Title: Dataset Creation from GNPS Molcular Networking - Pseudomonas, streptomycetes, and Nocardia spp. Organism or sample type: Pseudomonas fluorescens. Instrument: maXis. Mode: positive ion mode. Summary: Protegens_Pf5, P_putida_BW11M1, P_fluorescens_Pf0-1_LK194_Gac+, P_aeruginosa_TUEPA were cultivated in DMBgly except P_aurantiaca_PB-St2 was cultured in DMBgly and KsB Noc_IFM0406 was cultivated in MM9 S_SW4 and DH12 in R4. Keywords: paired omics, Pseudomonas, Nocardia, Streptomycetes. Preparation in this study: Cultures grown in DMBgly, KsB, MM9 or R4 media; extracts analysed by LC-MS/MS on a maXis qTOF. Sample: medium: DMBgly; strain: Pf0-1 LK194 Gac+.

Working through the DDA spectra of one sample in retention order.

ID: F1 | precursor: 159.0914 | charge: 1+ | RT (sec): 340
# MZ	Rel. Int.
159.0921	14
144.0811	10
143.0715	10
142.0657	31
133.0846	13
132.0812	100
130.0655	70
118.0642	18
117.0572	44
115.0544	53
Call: Likely formula C10H10N2 ([M+H]+, ion C10H11N2+). Confidence 0.95.
Assigned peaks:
- 115.0544 C9H7+ loss of CH4N2
- 117.0572 C8H7N+•
- 130.0655 C9H8N+ loss of CH3N
- 132.0812 C9H10N+ loss of HCN
- 142.0657 C10H8N+ loss of NH3
- 159.0921 C10H11N2+ (precursor)
Possible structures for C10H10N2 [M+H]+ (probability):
- 1,2,3,4-tetrahydropyrrolo[2,3-b]indole, c1ccc2c3c([nH]c2c1)NCC3, p=0.19
- 4-(1H-pyridin-4-ylidene)-1H-pyridine, C1=CC(=C2C=CNC=C2)C=CN1, p=0.07
- 3-(aziridin-2-yl)-1H-indole, c1ccc2c(C3CN3)c[nH]c2c1, p=0.05
- 1,2,3,4-tetrahydropyrrolo[3,4-b]indole, c1ccc2c3c([nH]c2c1)CNC3, p=0.05
- 2-(1H-indol-3-yl)ethanimine, N=CCc1c[nH]c2ccccc12, p=0.04
- other, p=0.60

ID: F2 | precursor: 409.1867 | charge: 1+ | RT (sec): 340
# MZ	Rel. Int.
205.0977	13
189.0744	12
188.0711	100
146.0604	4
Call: Composition C22H25N4O4+; not identified further. Class: Indoles and derivatives. Confidence 0.99.
Assigned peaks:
- 146.0604 C9H8NO+
- 188.0711 C11H10NO2+
- 205.0977 C11H13N2O2+
Possible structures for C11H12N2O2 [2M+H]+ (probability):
- Tryptophan, NC(Cc1c[nH]c2ccccc12)C(=O)O, p=0.30
- other, p=0.70

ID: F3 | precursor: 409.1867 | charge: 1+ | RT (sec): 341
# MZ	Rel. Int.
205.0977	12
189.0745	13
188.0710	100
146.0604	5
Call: Composition C22H25N4O4+; not identified further. Confidence 0.99.
Assigned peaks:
- 146.0604 C9H8NO+
- 188.0710 C11H10NO2+
- 205.0977 C11H13N2O2+
Possible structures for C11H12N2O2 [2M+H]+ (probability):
- Tryptophan, NC(Cc1c[nH]c2ccccc12)C(=O)O, p=0.30
- other, p=0.70

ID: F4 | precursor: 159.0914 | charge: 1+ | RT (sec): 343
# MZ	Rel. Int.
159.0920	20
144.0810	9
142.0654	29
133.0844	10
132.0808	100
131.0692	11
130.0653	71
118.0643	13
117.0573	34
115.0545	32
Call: Likely formula C10H10N2 ([M+H]+, ion C10H11N2+). Class: Indoles and derivatives. Confidence 0.92.
Assigned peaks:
- 115.0545 C9H7+ loss of CH4N2
- 117.0573 C8H7N+•
- 130.0653 C9H8N+ loss of CH3N
- 132.0808 C9H10N+ loss of HCN
- 142.0654 C10H8N+ loss of NH3
- 159.0920 C10H11N2+ (precursor)
Possible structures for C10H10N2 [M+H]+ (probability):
- 1,2,3,4-tetrahydropyrrolo[2,3-b]indole, c1ccc2c3c([nH]c2c1)NCC3, p=0.37
- 3-(aziridin-2-yl)-1H-indole, c1ccc2c(C3CN3)c[nH]c2c1, p=0.10
- 2-(1H-indol-3-yl)ethanimine, N=CCc1c[nH]c2ccccc12, p=0.06
- other, p=0.47

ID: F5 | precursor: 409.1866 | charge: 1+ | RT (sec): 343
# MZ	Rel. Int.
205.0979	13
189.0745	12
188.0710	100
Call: Composition C22H25N4O4+; not identified further. Class: Indoles and derivatives. Confidence 0.99.
Assigned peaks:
- 188.0710 C11H10NO2+
- 205.0979 C11H13N2O2+
Possible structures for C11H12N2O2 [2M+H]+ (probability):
- Tryptophan, NC(Cc1c[nH]c2ccccc12)C(=O)O, p=0.30
- other, p=0.70

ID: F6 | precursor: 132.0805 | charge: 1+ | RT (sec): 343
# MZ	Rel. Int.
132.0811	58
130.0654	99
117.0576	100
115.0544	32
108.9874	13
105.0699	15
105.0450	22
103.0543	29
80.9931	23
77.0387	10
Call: Composition C9H10N+; not identified further. May be an in-source fragment. Confidence 1.00.
Assigned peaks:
- 77.0387 C6H5+ loss of C3H5N
- 103.0543 C8H7+ loss of CH3N
- 105.0699 C8H9+ loss of HCN
- 115.0544 C9H7+ loss of NH3
- 117.0576 C8H7N+•
- 132.0811 C9H10N+ (precursor)

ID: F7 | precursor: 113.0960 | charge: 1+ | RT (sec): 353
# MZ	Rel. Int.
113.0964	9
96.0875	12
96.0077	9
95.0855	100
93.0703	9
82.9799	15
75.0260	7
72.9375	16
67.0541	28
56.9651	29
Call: Likely formula C7H12O ([M+H]+, ion C7H13O+). Confidence 0.93.
Assigned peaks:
- 67.0541 C5H7+ loss of C2H6O
- 95.0855 C7H11+ loss of H2O
- 113.0964 C7H13O+ (precursor)

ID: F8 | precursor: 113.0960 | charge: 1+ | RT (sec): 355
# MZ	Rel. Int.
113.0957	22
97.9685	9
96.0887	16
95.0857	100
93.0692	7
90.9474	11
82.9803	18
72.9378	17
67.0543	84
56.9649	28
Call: Likely formula C7H12O ([M+H]+, ion C7H13O+). Confidence 0.94.
Assigned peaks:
- 67.0543 C5H7+ loss of C2H6O
- 95.0857 C7H11+ loss of H2O
- 113.0957 C7H13O+ (precursor)

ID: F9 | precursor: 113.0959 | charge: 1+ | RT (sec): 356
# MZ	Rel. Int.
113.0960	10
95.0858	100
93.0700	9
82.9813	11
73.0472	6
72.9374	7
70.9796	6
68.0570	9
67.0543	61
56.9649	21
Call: Likely formula C7H12O ([M+H]+, ion C7H13O+). Confidence 0.95.
Assigned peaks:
- 67.0543 C5H7+ loss of C2H6O
- 95.0858 C7H11+ loss of H2O
- 113.0960 C7H13O+ (precursor)

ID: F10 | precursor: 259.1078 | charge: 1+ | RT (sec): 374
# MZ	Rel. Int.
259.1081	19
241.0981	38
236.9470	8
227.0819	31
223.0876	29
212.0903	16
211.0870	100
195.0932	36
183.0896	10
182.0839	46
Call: Likely formula C14H14N2O3 ([M+H]+, ion C14H15N2O3+). Confidence 0.97.
Assigned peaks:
- 182.0839 C12H10N2+•
- 211.0870 C13H11N2O+ loss of CH4O2
- 223.0876 C14H11N2O+ loss of 2 H2O
- 227.0819 C13H11N2O2+ loss of CH4O
- 241.0981 C14H13N2O2+ loss of H2O
- 259.1081 C14H15N2O3+ (precursor)
Possible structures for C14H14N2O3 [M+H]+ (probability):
- OCC(O)C(O)c1nccc2c1[nH]c1ccccc12 (in silico), p=0.12
- Pyridindolol, OCc1cc2c([nH]c3ccccc32)c(C(O)CO)n1, p=0.07
- OCc1cnc(C(O)CO)c2[nH]c3ccccc3c12 (in silico), p=0.04
- other, p=0.77

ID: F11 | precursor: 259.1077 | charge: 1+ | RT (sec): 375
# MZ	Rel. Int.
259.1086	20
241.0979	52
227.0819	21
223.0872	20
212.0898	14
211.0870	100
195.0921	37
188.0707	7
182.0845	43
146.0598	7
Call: Likely formula C14H14N2O3 ([M+H]+, ion C14H15N2O3+). Confidence 0.98.
Assigned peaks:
- 146.0598 C9H8NO+
- 182.0845 C12H10N2+•
- 188.0707 C11H10NO2+ loss of C3H5NO
- 195.0921 C13H11N2+ loss of CH2O2 + H2O
- 211.0870 C13H11N2O+ loss of CH4O2
- 223.0872 C14H11N2O+ loss of 2 H2O
- 227.0819 C13H11N2O2+ loss of CH4O
- 241.0979 C14H13N2O2+ loss of H2O
- 259.1086 C14H15N2O3+ (precursor)
Possible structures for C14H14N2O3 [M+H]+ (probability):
- OCC(O)C(O)c1nccc2c1[nH]c1ccccc12 (in silico), p=0.12
- Pyridindolol, OCc1cc2c([nH]c3ccccc32)c(C(O)CO)n1, p=0.07
- OCc1cnc(C(O)CO)c2[nH]c3ccccc3c12 (in silico), p=0.04
- other, p=0.77

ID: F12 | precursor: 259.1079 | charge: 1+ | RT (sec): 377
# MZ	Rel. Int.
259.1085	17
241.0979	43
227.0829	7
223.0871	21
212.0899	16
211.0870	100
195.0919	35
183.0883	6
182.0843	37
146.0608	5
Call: Likely formula C14H14N2O3 ([M+H]+, ion C14H15N2O3+). Confidence 1.00.
Assigned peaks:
- 146.0608 C9H8NO+
- 182.0843 C12H10N2+•
- 195.0919 C13H11N2+ loss of CH2O2 + H2O
- 211.0870 C13H11N2O+ loss of CH4O2
- 223.0871 C14H11N2O+ loss of 2 H2O
- 227.0829 C13H11N2O2+ loss of CH4O
- 241.0979 C14H13N2O2+ loss of H2O
- 259.1085 C14H15N2O3+ (precursor)
Possible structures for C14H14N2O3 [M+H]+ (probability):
- OCC(O)C(O)c1nccc2c1[nH]c1ccccc12 (in silico), p=0.12
- Pyridindolol, OCc1cc2c([nH]c3ccccc32)c(C(O)CO)n1, p=0.07
- OCc1cnc(C(O)CO)c2[nH]c3ccccc3c12 (in silico), p=0.04
- other, p=0.77

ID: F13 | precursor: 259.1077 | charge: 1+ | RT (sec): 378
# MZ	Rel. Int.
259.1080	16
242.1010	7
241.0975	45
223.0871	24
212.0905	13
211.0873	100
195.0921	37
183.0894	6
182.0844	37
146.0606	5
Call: Likely formula C14H14N2O3 ([M+H]+, ion C14H15N2O3+). Confidence 1.00.
Assigned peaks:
- 146.0606 C9H8NO+
- 182.0844 C12H10N2+•
- 195.0921 C13H11N2+ loss of CH2O2 + H2O
- 211.0873 C13H11N2O+ loss of CH4O2
- 223.0871 C14H11N2O+ loss of 2 H2O
- 241.0975 C14H13N2O2+ loss of H2O
- 259.1080 C14H15N2O3+ (precursor)
Possible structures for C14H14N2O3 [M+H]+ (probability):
- OCC(O)C(O)c1nccc2c1[nH]c1ccccc12 (in silico), p=0.12
- Pyridindolol, OCc1cc2c([nH]c3ccccc32)c(C(O)CO)n1, p=0.07
- OCc1cnc(C(O)CO)c2[nH]c3ccccc3c12 (in silico), p=0.04
- other, p=0.77

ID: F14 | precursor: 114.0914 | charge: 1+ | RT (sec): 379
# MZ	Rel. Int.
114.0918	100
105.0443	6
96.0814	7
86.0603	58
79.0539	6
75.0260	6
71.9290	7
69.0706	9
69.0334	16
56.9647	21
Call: Likely formula C6H11NO ([M+H]+, ion C6H12NO+). Confidence 0.90.
Assigned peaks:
- 69.0334 C4H5O+ loss of C2H7N
- 69.0706 C5H9+ loss of CH3NO
- 79.0539 C6H7+ loss of H2O + NH3
- 86.0603 C4H8NO+ loss of C2H4
- 96.0814 C6H10N+ loss of H2O
- 114.0918 C6H12NO+ (precursor)
Possible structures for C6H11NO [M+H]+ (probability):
- 1-Ethyl-2-pyrrolidinone, CCN1CCCC1=O, p=0.23
- other, p=0.77

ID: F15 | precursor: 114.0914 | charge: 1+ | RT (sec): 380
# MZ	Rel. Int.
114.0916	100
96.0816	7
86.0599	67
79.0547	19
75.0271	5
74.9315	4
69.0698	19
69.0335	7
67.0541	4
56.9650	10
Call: Likely formula C6H11NO ([M+H]+, ion C6H12NO+). Confidence 0.92.
Assigned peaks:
- 67.0541 C5H7+ loss of CH5NO
- 69.0335 C4H5O+ loss of C2H7N
- 69.0698 C5H9+ loss of CH3NO
- 79.0547 C6H7+ loss of H2O + NH3
- 86.0599 C4H8NO+ loss of C2H4
- 96.0816 C6H10N+ loss of H2O
- 114.0916 C6H12NO+ (precursor)
Possible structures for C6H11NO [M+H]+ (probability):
- 1-Ethyl-2-pyrrolidinone, CCN1CCCC1=O, p=0.23
- other, p=0.77

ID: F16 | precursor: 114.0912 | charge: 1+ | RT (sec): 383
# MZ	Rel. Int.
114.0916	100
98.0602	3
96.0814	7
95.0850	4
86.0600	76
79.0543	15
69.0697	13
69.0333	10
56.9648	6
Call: Composition C6H12NO+; not identified further. Confidence 1.00.
Assigned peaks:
- 69.0333 C4H5O+ loss of C2H7N
- 69.0697 C5H9+ loss of CH3NO
- 79.0543 C6H7+ loss of H2O + NH3
- 86.0600 C4H8NO+ loss of C2H4
- 96.0814 C6H10N+ loss of H2O
- 98.0602 C5H8NO+ loss of CH4
- 114.0916 C6H12NO+ (precursor)

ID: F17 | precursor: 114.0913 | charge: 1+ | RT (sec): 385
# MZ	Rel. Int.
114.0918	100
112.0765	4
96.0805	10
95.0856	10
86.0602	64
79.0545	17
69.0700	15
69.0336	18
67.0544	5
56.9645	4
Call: Composition C6H12NO+; not identified further. Confidence 1.00.
Assigned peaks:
- 67.0544 C5H7+ loss of CH5NO
- 69.0336 C4H5O+ loss of C2H7N
- 69.0700 C5H9+ loss of CH3NO
- 79.0545 C6H7+ loss of H2O + NH3
- 86.0602 C4H8NO+ loss of C2H4
- 96.0805 C6H10N+ loss of H2O
- 114.0918 C6H12NO+ (precursor)

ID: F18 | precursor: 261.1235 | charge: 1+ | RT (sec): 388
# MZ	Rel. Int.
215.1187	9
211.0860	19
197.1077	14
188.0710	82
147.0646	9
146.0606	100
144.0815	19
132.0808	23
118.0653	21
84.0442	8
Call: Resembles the [M+H]+ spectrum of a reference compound (O=C(O)CNCc1c[nH]c2ccccc12, m/z 205.0972); the precursor differs by +C3H4O. (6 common, 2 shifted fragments) That gives C14H16N2O3 ([M+H]+). Treat the relationship as a lead only.
Assigned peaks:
- 118.0653 C8H8N+
- 132.0808 C9H10N+
- 144.0815 C10H10N+
- 146.0606 C9H8NO+
- 188.0710 C11H10NO2+ loss of C3H7NO
- 215.1187 C13H15N2O+ loss of CH2O2

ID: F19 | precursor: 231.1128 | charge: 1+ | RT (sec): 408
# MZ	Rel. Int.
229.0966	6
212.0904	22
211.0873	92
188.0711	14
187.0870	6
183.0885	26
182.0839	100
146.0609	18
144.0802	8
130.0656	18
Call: Composition C13H15N2O2+; not identified further. Confidence 0.99.
Assigned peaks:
- 130.0656 C9H8N+
- 144.0802 C10H10N+ loss of C3H5NO2
- 146.0609 C9H8NO+ loss of C4H7NO
- 182.0839 C12H10N2+•
- 187.0870 C11H11N2O+ loss of C2H4O
- 188.0711 C11H10NO2+ loss of C2H5N

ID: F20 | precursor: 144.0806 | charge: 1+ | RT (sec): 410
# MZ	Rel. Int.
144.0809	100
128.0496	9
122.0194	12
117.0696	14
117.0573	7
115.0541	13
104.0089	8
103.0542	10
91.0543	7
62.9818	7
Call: Composition C10H10N+; not identified further. Confidence 0.93.
Assigned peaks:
- 91.0543 C7H7+ loss of C3H3N
- 103.0542 C8H7+ loss of C2H3N
- 115.0541 C9H7+ loss of CH3N
- 117.0573 C8H7N+•
- 117.0696 C9H9+ loss of HCN
- 128.0496 C9H6N+ loss of CH4
- 144.0809 C10H10N+ (precursor)
